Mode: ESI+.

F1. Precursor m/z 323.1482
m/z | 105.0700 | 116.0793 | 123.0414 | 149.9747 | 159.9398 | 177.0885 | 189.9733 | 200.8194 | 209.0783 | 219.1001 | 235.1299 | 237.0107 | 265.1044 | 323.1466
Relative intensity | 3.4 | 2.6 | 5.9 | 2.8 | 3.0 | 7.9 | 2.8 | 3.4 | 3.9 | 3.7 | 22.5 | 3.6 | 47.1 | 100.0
annotation | C8H9+ | - | C5H8NaO2+ | - | - | C9H14NaO2+ | - | - | C9H14NaO4+ | C11H16NaO3+ | C12H20NaO3+ (loss of C3H4O3) | - | C12H18NaO5+ (loss of C3H6O) | C15H24NaO6+ precursor
Assignment: C15H24NaO6+; most likely C15H24O6 as [M+Na]+. No structure assigned. Retention 8.3 min.

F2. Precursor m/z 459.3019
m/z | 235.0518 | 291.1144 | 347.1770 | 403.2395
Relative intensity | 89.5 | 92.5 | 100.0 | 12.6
annotation | C12H12O3P+ | C16H20O3P+ | C20H28O3P+ | C24H36O3P+ (loss of C4H8)
Assignment: C28H44O3P+; most likely C28H43O3P as [M+H]+. No structure assigned. Likely class: Benzene and substituted derivatives. Retention 8.4 min.
Ranked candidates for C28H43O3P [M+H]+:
bis(2,4-ditert-butylphenyl) hydrogen phosphite, CC(C)(C)c1ccc(OP(O)Oc2ccc(C(C)(C)C)cc2C(C)(C)C)c(C(C)(C)C)c1, p=0.49
bis(3,5-ditert-butylphenyl) hydrogen phosphite, CC(C)(C)c1cc(OP(O)Oc2cc(C(C)(C)C)cc(C(C)(C)C)c2)cc(C(C)(C)C)c1, p=0.03
bis(3,4-ditert-butylphenyl) hydrogen phosphite, CC(C)(C)c1ccc(OP(O)Oc2ccc(C(C)(C)C)c(C(C)(C)C)c2)cc1C(C)(C)C, p=0.03
not listed, p=0.45

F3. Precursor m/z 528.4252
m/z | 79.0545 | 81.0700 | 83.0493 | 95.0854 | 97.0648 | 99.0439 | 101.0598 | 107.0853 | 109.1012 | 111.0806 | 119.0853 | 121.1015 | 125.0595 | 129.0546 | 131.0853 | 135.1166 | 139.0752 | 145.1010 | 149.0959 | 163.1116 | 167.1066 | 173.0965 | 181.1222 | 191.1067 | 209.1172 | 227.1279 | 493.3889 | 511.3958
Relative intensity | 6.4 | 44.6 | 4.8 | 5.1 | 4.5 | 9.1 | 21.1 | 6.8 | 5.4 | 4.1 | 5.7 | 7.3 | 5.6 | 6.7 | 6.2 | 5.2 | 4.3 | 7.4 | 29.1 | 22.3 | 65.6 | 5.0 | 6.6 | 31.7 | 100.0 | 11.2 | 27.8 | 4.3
annotation | C6H7+ | C6H9+ | C5H7O+ | C7H11+ | C6H9O+ | C5H7O2+ | C5H9O2+ | C8H11+ | C8H13+ | C7H11O+ | C9H11+ | C9H13+ | C7H9O2+ | C6H9O3+ | C10H11+ | C10H15+ | C8H11O2+ | C11H13+ | C10H13O+ | C11H15O+ | C10H15O2+ | C12H13O+ | C11H17O2+ | C12H15O2+ | C12H17O3+ | C12H19O4+ | C30H53O5+ (loss of H2O + NH3) | -
Assignment: C30H58NO6+; most likely C30H54O6 as [M+NH4]+. No structure assigned. Retention 8.4 min.

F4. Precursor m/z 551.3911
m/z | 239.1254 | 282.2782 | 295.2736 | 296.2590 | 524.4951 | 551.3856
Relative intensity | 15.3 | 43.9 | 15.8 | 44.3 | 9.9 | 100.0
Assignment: Unknown. Retention 8.5 min.

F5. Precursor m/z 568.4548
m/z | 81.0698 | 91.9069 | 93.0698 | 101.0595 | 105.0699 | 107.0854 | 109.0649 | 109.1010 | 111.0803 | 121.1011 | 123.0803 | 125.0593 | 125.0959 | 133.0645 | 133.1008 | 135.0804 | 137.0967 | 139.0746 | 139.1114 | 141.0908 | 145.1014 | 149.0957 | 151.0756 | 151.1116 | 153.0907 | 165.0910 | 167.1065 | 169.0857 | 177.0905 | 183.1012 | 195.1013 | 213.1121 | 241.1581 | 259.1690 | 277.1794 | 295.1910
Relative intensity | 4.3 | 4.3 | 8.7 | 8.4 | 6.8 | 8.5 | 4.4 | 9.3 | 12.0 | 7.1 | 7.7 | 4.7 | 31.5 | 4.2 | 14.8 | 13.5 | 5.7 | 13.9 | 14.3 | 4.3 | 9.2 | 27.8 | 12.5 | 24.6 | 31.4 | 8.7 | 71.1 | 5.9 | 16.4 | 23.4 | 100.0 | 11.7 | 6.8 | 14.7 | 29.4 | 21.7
annotation | C6H9+ | - | C7H9+ | C5H9O2+ | C8H9+ | C8H11+ | C7H9O+ | C8H13+ | C7H11O+ | C9H13+ | C8H11O+ | C7H9O2+ | - | C9H9O+ | C10H13+ | C9H11O+ | C9H13O+ | C8H11O2+ | C9H15O+ | C8H13O2+ | C11H13+ | C10H13O+ | C9H11O2+ | C10H15O+ | C9H13O2+ | C10H13O2+ | C10H15O2+ | C9H13O3+ | C11H13O2+ | C10H15O3+ | C11H15O3+ | C11H17O4+ | C17H21O+ | C17H23O2+ | C17H25O3+ | C17H27O4+
Assignment: C33H62NO6+; most likely C33H58O6 as [M+NH4]+. No structure assigned. Retention 8.5 min.

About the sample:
Study organism: Homo sapiens
Acquired on: Q Exactive
Preparation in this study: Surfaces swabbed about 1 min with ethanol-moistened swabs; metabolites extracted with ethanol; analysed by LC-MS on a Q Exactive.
Extract: ethanol
Material: surface swab
Setting: house
Study: Homechem LCMS data
MassIVE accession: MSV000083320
